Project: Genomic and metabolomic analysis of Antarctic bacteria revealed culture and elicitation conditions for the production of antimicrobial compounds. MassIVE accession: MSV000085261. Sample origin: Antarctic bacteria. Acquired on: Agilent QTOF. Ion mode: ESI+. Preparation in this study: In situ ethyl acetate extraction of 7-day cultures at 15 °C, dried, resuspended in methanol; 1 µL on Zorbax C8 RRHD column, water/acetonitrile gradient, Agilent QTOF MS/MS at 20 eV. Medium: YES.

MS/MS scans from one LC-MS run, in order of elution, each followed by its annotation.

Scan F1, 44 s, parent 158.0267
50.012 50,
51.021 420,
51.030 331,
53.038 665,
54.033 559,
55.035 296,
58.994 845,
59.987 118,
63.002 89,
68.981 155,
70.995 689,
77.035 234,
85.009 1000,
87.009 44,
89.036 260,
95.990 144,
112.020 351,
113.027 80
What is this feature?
Likely formula C6H7NO2S ([M+H]+, ion C6H8NO2S+).
Peak assignments: 51.021 = C4H3+; 53.038 = C4H5+; 54.033 = C3H4N+; 58.994 = C2H3S+ (C4H5NO2 lost); 70.995 = C3H3S+ (C3H5NO2 lost); 85.009 = C4H5S+ (C2H3NO2 lost); 95.990 = C4H2NS+ (C2H6O2 lost); 112.020 = C5H6NS+ (CH2O2 lost)
Structure candidates for C6H7NO2S [M+H]+, most likely first: 2-(1-methylidene-1,3-thiazol-5-yl)acetic acid, C=S1C=NC=C1CC(=O)O (0.23); 2-(5-methyl-1,2-thiazol-4-yl)acetic acid, Cc1sncc1CC(=O)O (0.06); 2-(4-methyl-1,2-thiazol-5-yl)acetic acid, Cc1cnsc1CC(=O)O (0.05); Cc1ncsc1CC(=O)O (0.04); not listed (0.62)

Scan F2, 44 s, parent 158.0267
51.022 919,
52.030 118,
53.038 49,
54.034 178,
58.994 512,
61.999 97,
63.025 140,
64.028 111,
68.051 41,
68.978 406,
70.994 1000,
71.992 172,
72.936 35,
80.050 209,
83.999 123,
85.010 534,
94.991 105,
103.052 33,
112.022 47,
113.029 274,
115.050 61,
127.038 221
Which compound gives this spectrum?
Likely formula C6H7NO2S ([M+H]+, ion C6H8NO2S+).
Peak assignments: 51.022 = C4H3+; 53.038 = C4H5+; 54.034 = C3H4N+; 58.994 = C2H3S+ (C4H5NO2 lost); 68.051 = C4H6N+ (C2H2O2S lost); 68.978 = C3HS+ (C3H7NO2 lost); 70.994 = C3H3S+ (C3H5NO2 lost); 71.992 = C2H2NS+ (C4H6O2 lost); 80.050 = C5H6N+ (CH2O2S lost); 85.010 = C4H5S+ (C2H3NO2 lost); 112.022 = C5H6NS+ (CH2O2 lost)
Structure candidates for C6H7NO2S [M+H]+, most likely first: Cc1ncsc1CC(=O)O (0.18); 2-(5-methyl-1,2-thiazol-4-yl)acetic acid, Cc1sncc1CC(=O)O (0.06); 2-(4-aminothiophen-2-yl)acetic acid, Nc1csc(CC(=O)O)c1 (0.04); not listed (0.72)

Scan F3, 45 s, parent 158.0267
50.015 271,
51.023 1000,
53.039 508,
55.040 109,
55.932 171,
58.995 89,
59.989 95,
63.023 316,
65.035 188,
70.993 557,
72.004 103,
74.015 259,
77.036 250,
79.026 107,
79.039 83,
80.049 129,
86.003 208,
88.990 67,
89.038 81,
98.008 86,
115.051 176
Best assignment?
Likely formula C6H7NO2S ([M+H]+, ion C6H8NO2S+).
Peak assignments: 51.023 = C4H3+; 53.039 = C4H5+; 58.995 = C2H3S+ (C4H5NO2 lost); 59.989 = CH2NS+ (C5H6O2 lost); 63.023 = C5H3+ (CH5NO2S lost); 80.049 = C5H6N+ (CH2O2S lost)
Structure candidates for C6H7NO2S [M+H]+, most likely first: Benzenesulfonamide, NS(=O)(=O)c1ccccc1 (0.13); not listed (0.87)

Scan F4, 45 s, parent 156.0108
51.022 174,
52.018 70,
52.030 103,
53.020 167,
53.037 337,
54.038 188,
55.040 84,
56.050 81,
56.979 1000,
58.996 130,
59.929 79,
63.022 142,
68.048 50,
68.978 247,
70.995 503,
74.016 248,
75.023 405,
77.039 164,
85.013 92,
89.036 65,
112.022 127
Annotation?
Tentative composition C6H6NO2S+.
Peak assignments: 51.022 = C4H3+; 52.018 = C3H2N+; 53.037 = C4H5+; 56.050 = C3H6N+ (C3O2S lost); 56.979 = C2HS+ (C4H5NO2 lost); 58.996 = C2H3S+ (C4H3NO2 lost); 63.022 = C5H3+ (CH3NO2S lost); 68.048 = C4H6N+ (C2O2S lost); 68.978 = C3HS+ (C3H5NO2 lost); 70.995 = C3H3S+ (C3H3NO2 lost); 77.039 = C6H5+ (HNO2S lost); 112.022 = C5H6NS+ (CO2 lost)

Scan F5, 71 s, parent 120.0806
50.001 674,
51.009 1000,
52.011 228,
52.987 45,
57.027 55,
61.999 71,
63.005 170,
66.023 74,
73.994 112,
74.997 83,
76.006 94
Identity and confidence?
The ion is C8H10N+.
Peak assignments: 50.001 = C3N+ (C5H10 lost)

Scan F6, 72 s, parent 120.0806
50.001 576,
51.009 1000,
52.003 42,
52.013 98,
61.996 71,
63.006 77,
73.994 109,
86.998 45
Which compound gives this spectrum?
The ion is C8H10N+.
Peak assignments: 50.001 = C3N+ (C5H10 lost)

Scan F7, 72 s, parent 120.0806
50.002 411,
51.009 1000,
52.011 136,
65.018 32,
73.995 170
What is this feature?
The ion is C8H10N+.
Peak assignments: 50.002 = C3N+ (C5H10 lost)

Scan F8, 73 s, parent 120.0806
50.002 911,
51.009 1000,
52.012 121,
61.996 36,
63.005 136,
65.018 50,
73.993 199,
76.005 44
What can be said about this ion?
The ion is C8H10N+.
Peak assignments: 50.002 = C3N+ (C5H10 lost)

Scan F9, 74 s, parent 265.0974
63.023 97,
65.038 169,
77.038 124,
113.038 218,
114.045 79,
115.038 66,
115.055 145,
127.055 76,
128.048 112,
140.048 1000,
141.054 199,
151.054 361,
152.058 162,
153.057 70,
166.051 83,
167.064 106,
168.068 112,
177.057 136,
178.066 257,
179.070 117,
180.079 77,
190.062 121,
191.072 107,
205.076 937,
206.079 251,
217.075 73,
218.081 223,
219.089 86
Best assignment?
Likely formula C16H12N2O2 ([M+H]+, ion C16H13N2O2+).
Peak assignments: 63.023 = C5H3+; 65.038 = C5H5+; 77.038 = C6H5+; 113.038 = C9H5+; 115.055 = C9H7+; 127.055 = C10H7+; 128.048 = C9H6N+; 140.048 = C10H6N+; 151.054 = C12H7+; 180.079 = C13H10N+ (C3H3NO2 lost); 205.076 = C14H9N2+ (C2H4O2 lost); 217.075 = C15H9N2+ (CH4O2 lost); 219.089 = C15H11N2+ (CH2O2 lost)
Structure candidates for C16H12N2O2 [M+H]+, most likely first: Perlolyrine, OCc1ccc(-c2nccc3c2[nH]c2ccccc23)o1 (0.22); 2-(1H-indolizino[8,7-b]indol-2-yl)acetic acid, O=C(O)CC1=Cn2ccc3c4ccccc4nc-3c2C1 (0.07); [2-(9H-pyrido[3,4-b]indol-1-yl)furan-3-yl]methanol, OCc1ccoc1-c1nccc2c1[nH]c1ccccc12 (0.03); not listed (0.68)

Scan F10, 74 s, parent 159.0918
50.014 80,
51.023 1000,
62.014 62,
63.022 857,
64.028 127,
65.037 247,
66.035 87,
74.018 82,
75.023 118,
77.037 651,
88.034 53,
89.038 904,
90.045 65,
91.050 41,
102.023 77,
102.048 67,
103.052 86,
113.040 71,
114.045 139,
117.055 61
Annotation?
Likely formula C10H10N2 ([M+H]+, ion C10H11N2+).
Peak assignments: 51.023 = C4H3+; 63.022 = C5H3+ (C5H8N2 lost); 65.037 = C5H5+ (C5H6N2 lost); 77.037 = C6H5+ (C4H6N2 lost); 89.038 = C7H5+ (C3H6N2 lost); 113.040 = C9H5+ (CH6N2 lost)

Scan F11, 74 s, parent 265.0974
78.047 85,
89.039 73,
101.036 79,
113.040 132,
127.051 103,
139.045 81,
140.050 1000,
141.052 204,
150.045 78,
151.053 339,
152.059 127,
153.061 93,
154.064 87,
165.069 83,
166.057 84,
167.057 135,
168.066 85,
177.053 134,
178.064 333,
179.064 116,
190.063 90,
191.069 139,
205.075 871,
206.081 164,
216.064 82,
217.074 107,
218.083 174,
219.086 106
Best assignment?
Likely formula C16H12N2O2 ([M+H]+, ion C16H13N2O2+).
Peak assignments: 89.039 = C7H5+; 113.040 = C9H5+; 127.051 = C5H7N2O2+; 140.050 = C10H6N+; 151.053 = C12H7+; 154.064 = C11H8N+; 165.069 = C13H9+; 178.064 = C13H8N+ (C3H5NO2 lost); 190.063 = C14H8N+ (C2H5NO2 lost); 205.075 = C14H9N2+ (C2H4O2 lost); 217.074 = C15H9N2+ (CH4O2 lost)
Structure candidates for C16H12N2O2 [M+H]+, most likely first: Perlolyrine, OCc1ccc(-c2nccc3c2[nH]c2ccccc23)o1 (0.22); 2-(1H-indolizino[8,7-b]indol-2-yl)acetic acid, O=C(O)CC1=Cn2ccc3c4ccccc4nc-3c2C1 (0.07); [2-(9H-pyrido[3,4-b]indol-1-yl)furan-3-yl]methanol, OCc1ccoc1-c1nccc2c1[nH]c1ccccc12 (0.03); not listed (0.68)

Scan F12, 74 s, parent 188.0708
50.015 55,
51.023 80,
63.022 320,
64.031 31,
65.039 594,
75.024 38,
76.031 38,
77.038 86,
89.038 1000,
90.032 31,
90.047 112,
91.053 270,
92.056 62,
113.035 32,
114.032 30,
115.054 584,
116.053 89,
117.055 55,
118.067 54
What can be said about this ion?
The ion is C11H10NO2+.
Peak assignments: 51.023 = C4H3+; 63.022 = C5H3+; 65.039 = C5H5+; 77.038 = C6H5+; 89.038 = C7H5+ (C4H5NO2 lost); 91.053 = C7H7+ (C4H3NO2 lost); 115.054 = C9H7+ (C2H3NO2 lost)

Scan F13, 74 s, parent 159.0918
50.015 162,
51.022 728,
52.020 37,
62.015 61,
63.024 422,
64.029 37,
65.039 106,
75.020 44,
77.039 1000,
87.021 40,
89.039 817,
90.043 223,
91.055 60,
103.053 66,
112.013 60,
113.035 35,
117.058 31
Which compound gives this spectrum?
Likely formula C10H10N2 ([M+H]+, ion C10H11N2+).
Peak assignments: 51.022 = C4H3+; 63.024 = C5H3+ (C5H8N2 lost); 65.039 = C5H5+ (C5H6N2 lost); 77.039 = C6H5+ (C4H6N2 lost); 89.039 = C7H5+ (C3H6N2 lost); 91.055 = C7H7+ (C3H4N2 lost); 103.053 = C8H7+ (C2H4N2 lost)

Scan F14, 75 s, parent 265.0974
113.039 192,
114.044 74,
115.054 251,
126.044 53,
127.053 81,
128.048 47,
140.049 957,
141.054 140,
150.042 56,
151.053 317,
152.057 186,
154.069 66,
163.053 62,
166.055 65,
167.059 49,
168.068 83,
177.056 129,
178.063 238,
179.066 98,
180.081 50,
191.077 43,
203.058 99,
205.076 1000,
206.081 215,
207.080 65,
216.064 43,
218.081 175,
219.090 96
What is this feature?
Likely formula C16H12N2O2 ([M+H]+, ion C16H13N2O2+).
Peak assignments: 113.039 = C9H5+; 115.054 = C9H7+; 127.053 = C10H7+; 128.048 = C9H6N+; 140.049 = C10H6N+; 151.053 = C12H7+; 163.053 = C13H7+; 167.059 = C11H7N2+ (C5H6O2 lost); 178.063 = C13H8N+ (C3H5NO2 lost); 180.081 = C13H10N+ (C3H3NO2 lost); 205.076 = C14H9N2+ (C2H4O2 lost); 219.090 = C15H11N2+ (CH2O2 lost)
Structure candidates for C16H12N2O2 [M+H]+, most likely first: Perlolyrine, OCc1ccc(-c2nccc3c2[nH]c2ccccc23)o1 (0.22); 2-(1H-indolizino[8,7-b]indol-2-yl)acetic acid, O=C(O)CC1=Cn2ccc3c4ccccc4nc-3c2C1 (0.07); [2-(9H-pyrido[3,4-b]indol-1-yl)furan-3-yl]methanol, OCc1ccoc1-c1nccc2c1[nH]c1ccccc12 (0.03); not listed (0.68)

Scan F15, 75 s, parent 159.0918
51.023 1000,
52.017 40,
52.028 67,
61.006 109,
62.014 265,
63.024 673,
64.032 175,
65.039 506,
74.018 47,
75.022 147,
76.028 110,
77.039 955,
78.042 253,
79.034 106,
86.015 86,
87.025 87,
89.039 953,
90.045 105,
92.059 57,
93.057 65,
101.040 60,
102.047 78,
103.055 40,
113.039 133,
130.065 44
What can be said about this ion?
Likely formula C10H10N2 ([M+H]+, ion C10H11N2+).
Peak assignments: 51.023 = C4H3+; 52.017 = C3H2N+; 63.024 = C5H3+ (C5H8N2 lost); 65.039 = C5H5+ (C5H6N2 lost); 77.039 = C6H5+ (C4H6N2 lost); 89.039 = C7H5+ (C3H6N2 lost); 101.040 = C8H5+ (C2H6N2 lost); 103.055 = C8H7+ (C2H4N2 lost); 113.039 = C9H5+ (CH6N2 lost); 130.065 = C9H8N+ (CH3N lost)

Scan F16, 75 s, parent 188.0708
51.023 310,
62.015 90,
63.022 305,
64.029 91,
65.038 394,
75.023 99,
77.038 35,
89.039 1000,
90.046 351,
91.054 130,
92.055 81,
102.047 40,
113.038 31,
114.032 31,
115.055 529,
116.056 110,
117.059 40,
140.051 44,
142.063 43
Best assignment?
The ion is C11H10NO2+.
Peak assignments: 51.023 = C4H3+; 63.022 = C5H3+; 65.038 = C5H5+; 89.039 = C7H5+ (C4H5NO2 lost); 91.054 = C7H7+ (C4H3NO2 lost); 115.055 = C9H7+ (C2H3NO2 lost); 142.063 = C10H8N+ (CH2O2 lost)

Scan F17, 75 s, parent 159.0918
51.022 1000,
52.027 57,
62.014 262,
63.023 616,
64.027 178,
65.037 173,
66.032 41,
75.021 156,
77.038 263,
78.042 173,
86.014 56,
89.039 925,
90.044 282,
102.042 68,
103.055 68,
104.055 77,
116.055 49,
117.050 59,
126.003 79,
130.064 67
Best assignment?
Likely formula C10H10N2 ([M+H]+, ion C10H11N2+).
Peak assignments: 51.022 = C4H3+; 63.023 = C5H3+ (C5H8N2 lost); 77.038 = C6H5+ (C4H6N2 lost); 89.039 = C7H5+ (C3H6N2 lost); 103.055 = C8H7+ (C2H4N2 lost); 130.064 = C9H8N+ (CH3N lost)

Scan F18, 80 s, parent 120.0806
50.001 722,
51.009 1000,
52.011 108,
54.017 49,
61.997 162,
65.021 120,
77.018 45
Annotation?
The ion is C8H10N+.
Peak assignments: 50.001 = C3N+ (C5H10 lost)

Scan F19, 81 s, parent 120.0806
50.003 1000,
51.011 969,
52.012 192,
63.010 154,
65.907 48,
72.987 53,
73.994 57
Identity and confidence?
The ion is C8H10N+.
Peak assignments: 50.003 = C3N+ (C5H10 lost)

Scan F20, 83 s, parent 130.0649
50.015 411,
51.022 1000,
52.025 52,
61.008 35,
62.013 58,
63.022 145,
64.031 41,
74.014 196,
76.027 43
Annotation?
Quinoline, C9H7N, [M+H]+, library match (level 2). SMILES c1ccc2ncccc2c1. Compound class: Quinolines and derivatives.
Peak assignments: 51.022 = C4H3+ (C5H5N lost); 63.022 = C5H3+ (C4H5N lost)

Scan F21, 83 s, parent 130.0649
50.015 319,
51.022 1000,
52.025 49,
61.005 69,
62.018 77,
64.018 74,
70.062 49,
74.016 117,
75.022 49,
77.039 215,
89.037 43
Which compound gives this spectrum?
Quinoline, C9H7N, [M+H]+, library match (level 2). SMILES c1ccc2ncccc2c1. Compound class: Organoheterocyclic compounds / Quinolines and derivatives.
Peak assignments: 51.022 = C4H3+ (C5H5N lost); 77.039 = C6H5+ phenyl

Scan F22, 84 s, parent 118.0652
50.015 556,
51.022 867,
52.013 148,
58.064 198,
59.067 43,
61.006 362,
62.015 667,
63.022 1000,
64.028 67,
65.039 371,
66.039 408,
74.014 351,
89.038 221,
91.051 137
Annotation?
The ion is C8H8N+. Likely class: Indoles and derivatives.
Peak assignments: 51.022 = C4H3+ (C4H5N lost); 63.022 = C5H3+ (C3H5N lost); 65.039 = C5H5+ (C3H3N lost); 89.038 = C7H5+ (CH3N lost)
